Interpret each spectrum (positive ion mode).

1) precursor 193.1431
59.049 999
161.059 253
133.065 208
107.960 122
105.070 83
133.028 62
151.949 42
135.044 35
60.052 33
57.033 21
Likely formula C9H20O4 ([M+H]+, ion C9H21O4+). Class: Organooxygen compounds. It comes off at 280 s.
Fragment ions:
- 105.070 C8H9+ (loss of CH12O4)
- 59.049 C3H7O+ (loss of C6H14O3)
Ranked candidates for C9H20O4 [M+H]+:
- 2-[2-(2-hydroxypropoxy)propoxy]propan-1-ol, CC(O)COC(C)COC(C)CO, p=0.26
- 3-[3-(3-hydroxypropoxy)propoxy]propan-1-ol, OCCCOCCCOCCCO, p=0.03
- not listed, p=0.71

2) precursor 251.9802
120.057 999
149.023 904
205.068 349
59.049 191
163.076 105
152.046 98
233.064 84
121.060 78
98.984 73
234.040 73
No confident match or formula. It comes off at 289 s.

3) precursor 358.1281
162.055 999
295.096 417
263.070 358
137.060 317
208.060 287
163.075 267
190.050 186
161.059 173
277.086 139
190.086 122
The ion is C19H20NO6+. It comes off at 382 s.
Fragment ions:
- 295.096 C18H15O4+ (loss of CH5NO2)
- 277.086 C18H13O3+ (loss of CH7NO3)
- 263.070 C17H11O3+ (loss of C2H9NO3)
- 208.060 C10H10NO4+ (loss of C9H10O2)
- 190.086 C11H12NO2+ (loss of C8H8O4)
- 190.050 C10H8NO3+ (loss of C9H12O3)
- 163.075 C10H11O2+ (loss of C9H9NO4)
- 162.055 C9H8NO2+ (loss of C10H12O4)
- 161.059 C10H9O2+ (loss of C9H11NO4)
- 137.060 C8H9O2+

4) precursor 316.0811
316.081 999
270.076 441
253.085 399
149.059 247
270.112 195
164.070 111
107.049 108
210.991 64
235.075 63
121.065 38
Ion formula probably C16H14NO6+. It comes off at 284 s.
Fragment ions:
- 316.081 C16H14NO6+ precursor
- 270.076 C15H12NO4+ (loss of CH2O2)
- 164.070 C9H10NO2+ (loss of C7H4O4)
- 149.059 C9H9O2+ (loss of C7H5NO4)
- 121.065 C8H9O+ (loss of C8H5NO5)
- 107.049 C7H7O+

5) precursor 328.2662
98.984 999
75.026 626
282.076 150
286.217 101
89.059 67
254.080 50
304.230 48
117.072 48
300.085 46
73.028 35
No annotation. It comes off at 303 s.

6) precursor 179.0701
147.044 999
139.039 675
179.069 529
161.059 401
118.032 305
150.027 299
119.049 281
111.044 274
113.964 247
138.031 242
The ion is C10H11O3+. It comes off at 342 s.
Fragment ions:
- 179.069 C10H11O3+ precursor
- 161.059 C10H9O2+ (loss of H2O)
- 147.044 C9H7O2+ (loss of CH4O)
- 139.039 C7H7O3+ (loss of C3H4)
- 138.031 C7H6O3+•
- 119.049 C8H7O+ (loss of C2H4O2)
- 111.044 C6H7O2+ (loss of C4H4O)

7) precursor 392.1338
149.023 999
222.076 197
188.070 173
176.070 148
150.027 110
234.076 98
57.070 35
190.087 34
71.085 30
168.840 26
Precursor ion composition C19H22NO8+; no structure assigned. It comes off at 274 s.
Fragment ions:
- 234.076 C12H12NO4+ (loss of C7H10O4)
- 222.076 C11H12NO4+ (loss of C8H10O4)
- 188.070 C11H10NO2+
- 176.070 C10H10NO2+
- 149.023 C8H5O3+

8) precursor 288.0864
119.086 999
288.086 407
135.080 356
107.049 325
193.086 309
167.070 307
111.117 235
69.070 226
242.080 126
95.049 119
Ion formula probably C15H14NO5+. It comes off at 336 s.
Fragment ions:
- 288.086 C15H14NO5+ precursor
- 242.080 C14H12NO3+ (loss of CH2O2)
- 167.070 C9H11O3+ (loss of C6H3NO2)
- 135.080 C9H11O+ (loss of C6H3NO4)
- 119.086 C9H11+ (loss of C6H3NO5)
- 107.049 C7H7O+ (loss of C8H7NO4)
- 95.049 C6H7O+ (loss of C9H7NO4)
- 69.070 C5H9+

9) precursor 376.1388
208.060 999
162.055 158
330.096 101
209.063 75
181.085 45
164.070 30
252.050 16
The ion is C19H22NO7+. It comes off at 355 s.
Fragment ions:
- 330.096 C17H16NO6+ (loss of C2H6O)
- 208.060 C10H10NO4+ (loss of C9H12O3)
- 181.085 C10H13O3+ (loss of C9H9NO4)
- 162.055 C9H8NO2+

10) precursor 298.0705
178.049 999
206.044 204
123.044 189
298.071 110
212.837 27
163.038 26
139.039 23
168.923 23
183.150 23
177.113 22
Likely formula C16H11NO5 ([M+H]+, ion C16H12NO5+). It comes off at 362 s.
Fragment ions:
- 298.071 C16H12NO5+ precursor
- 206.044 C10H8NO4+ (loss of C6H4O)
- 178.049 C9H8NO3+ (loss of C7H4O2)
- 123.044 C7H7O2+ (loss of C9H5NO3)
Ranked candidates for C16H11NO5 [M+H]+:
- O=C(c1ccc(O)c(O)c1)c1nccc2cc(O)c(O)cc12, p=0.43
- N#CC(=Cc1ccc(O)c(O)c1)C(=O)c1ccc(O)c(O)c1, p=0.19
- not listed, p=0.38

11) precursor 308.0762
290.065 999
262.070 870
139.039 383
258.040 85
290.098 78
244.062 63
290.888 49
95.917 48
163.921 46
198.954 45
Likely formula C14H13NO7 ([M+H]+, ion C14H14NO7+). It comes off at 272 s.
Fragment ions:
- 290.065 C14H12NO6+ (loss of H2O)
- 262.070 C13H12NO5+ (loss of CH2O2)
- 258.040 C13H8NO5+ (loss of CH6O2)
- 139.039 C7H7O3+ (loss of C7H7NO4)
Ranked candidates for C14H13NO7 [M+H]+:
- Narciclasine, O=C1NC2C(=CC(O)C(O)C2O)c2cc3c(c(O)c21)OCO3, p=0.15
- O=c1[nH]c2c(c3cc4c(c(O)c13)OCO4)C(O)C(O)C(O)C2, p=0.05
- not listed, p=0.80

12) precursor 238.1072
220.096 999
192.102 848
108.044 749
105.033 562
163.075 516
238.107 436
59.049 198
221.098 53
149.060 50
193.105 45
Likely formula C12H15NO4 ([M+H]+, ion C12H16NO4+). It comes off at 291 s.
Fragment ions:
- 238.107 C12H16NO4+ precursor
- 220.096 C12H14NO3+ (loss of H2O)
- 192.102 C11H14NO2+ (loss of CH2O2)
- 163.075 C10H11O2+ (loss of C2H5NO2)
- 149.060 C9H9O2+ (loss of C3H7NO2)
- 108.044 C6H6NO+ (loss of C6H10O3)
- 105.033 C7H5O+ (loss of C5H11NO3)
- 59.049 C3H7O+ (loss of C9H9NO3)
Ranked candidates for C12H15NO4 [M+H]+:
- CC1OC(=O)Cn2c(C=O)ccc2C(O)C1C, p=0.17
- CC1OC(=O)C(n2c(C=O)ccc2CO)C1C, p=0.09
- not listed, p=0.74

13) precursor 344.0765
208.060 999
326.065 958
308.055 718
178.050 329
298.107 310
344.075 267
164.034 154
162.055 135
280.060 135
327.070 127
Likely formula C17H13NO7 ([M+H]+, ion C17H14NO7+). It comes off at 326 s.
Fragment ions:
- 344.075 C17H14NO7+ precursor
- 326.065 C17H12NO6+ (loss of H2O)
- 308.055 C17H10NO5+ (loss of 2 H2O)
- 280.060 C16H10NO4+ (loss of CH2O2 + H2O)
- 208.060 C10H10NO4+ (loss of C7H4O3)
- 178.050 C9H8NO3+ (loss of C8H6O4)
- 164.034 C8H6NO3+ (loss of C9H8O4)
- 162.055 C9H8NO2+ (loss of C8H6O5)

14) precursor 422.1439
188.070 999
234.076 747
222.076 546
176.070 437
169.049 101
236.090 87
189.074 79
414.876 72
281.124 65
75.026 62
Level 4: C20H24NO9+. It comes off at 318 s.
Fragment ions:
- 236.090 C12H14NO4+ (loss of C8H10O5)
- 234.076 C12H12NO4+ (loss of C8H12O5)
- 222.076 C11H12NO4+
- 188.070 C11H10NO2+
- 176.070 C10H10NO2+
- 169.049 C8H9O4+

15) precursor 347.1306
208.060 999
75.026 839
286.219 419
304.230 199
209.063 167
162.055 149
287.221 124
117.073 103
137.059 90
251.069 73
No confident match or formula. It comes off at 283 s.

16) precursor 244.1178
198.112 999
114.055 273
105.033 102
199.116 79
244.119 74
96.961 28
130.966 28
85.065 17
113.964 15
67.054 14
Likely formula C11H17NO5 ([M+H]+, ion C11H18NO5+). Class: Carboxylic acids and derivatives. It comes off at 359 s.
Fragment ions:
- 244.119 C11H18NO5+ precursor
- 198.112 C10H16NO3+ (loss of CH2O2)
- 114.055 C5H8NO2+ (loss of C6H10O3)
- 105.033 C7H5O+ (loss of C4H13NO4)

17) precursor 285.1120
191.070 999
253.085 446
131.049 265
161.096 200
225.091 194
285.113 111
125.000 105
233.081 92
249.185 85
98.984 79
The ion is C17H17O4+. It comes off at 302 s.
Fragment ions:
- 285.113 C17H17O4+ precursor
- 253.085 C16H13O3+ (loss of CH4O)
- 233.081 C13H13O4+ (loss of C4H4)
- 225.091 C15H13O2+ (loss of C2H4O2)
- 191.070 C11H11O3+ (loss of C6H6O)
- 161.096 C11H13O+ (loss of C6H4O3)
- 131.049 C9H7O+ (loss of C8H10O3)

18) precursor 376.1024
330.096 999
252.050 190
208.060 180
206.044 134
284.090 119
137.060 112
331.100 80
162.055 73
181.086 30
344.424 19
The ion is C18H18NO8+. Class: Carboxylic acids and derivatives. It comes off at 338 s.
Fragment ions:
- 330.096 C17H16NO6+ (loss of CH2O2)
- 252.050 C11H10NO6+ (loss of C7H8O2)
- 208.060 C10H10NO4+ (loss of C8H8O4)
- 206.044 C10H8NO4+ (loss of C8H10O4)
- 162.055 C9H8NO2+
- 137.060 C8H9O2+

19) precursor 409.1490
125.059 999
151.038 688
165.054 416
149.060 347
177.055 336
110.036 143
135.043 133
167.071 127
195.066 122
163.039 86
Likely formula C20H24O9 ([M+H]+, ion C20H25O9+). It comes off at 335 s.
Fragment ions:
- 195.066 C10H11O4+
- 177.055 C10H9O3+
- 167.071 C9H11O3+
- 165.054 C9H9O3+
- 163.039 C9H7O3+
- 151.038 C8H7O3+
- 149.060 C9H9O2+
- 135.043 C8H7O2+
- 125.059 C7H9O2+
- 110.036 C6H6O2+•
Ranked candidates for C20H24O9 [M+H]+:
- COc1cc(C(=O)C(CO)Oc2ccc(C(O)C(O)CO)cc2OC)ccc1O (in silico), p=0.08
- COc1cc(C(O)C(CO)Oc2c(OC)cc(C(=O)CO)cc2OC)ccc1O, p=0.03
- not listed, p=0.89

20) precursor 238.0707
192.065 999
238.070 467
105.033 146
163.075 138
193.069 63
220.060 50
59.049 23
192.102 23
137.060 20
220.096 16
Likely formula C11H11NO5 ([M+H]+, ion C11H12NO5+). It comes off at 368 s.
Fragment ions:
- 238.070 C11H12NO5+ precursor
- 220.060 C11H10NO4+ (loss of H2O)
- 192.065 C10H10NO3+ (loss of CH2O2)
- 163.075 C10H11O2+ (loss of CHNO3)
- 105.033 C7H5O+ (loss of C4H7NO4)

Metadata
Listed for the study as a whole: Aspergillaceae sp., Meruliaceae sp.
Mass spectrometer: Q Exactive Plus
Sample: extract: 50/50 methanol/water; material: unwetted wood shavings
Study: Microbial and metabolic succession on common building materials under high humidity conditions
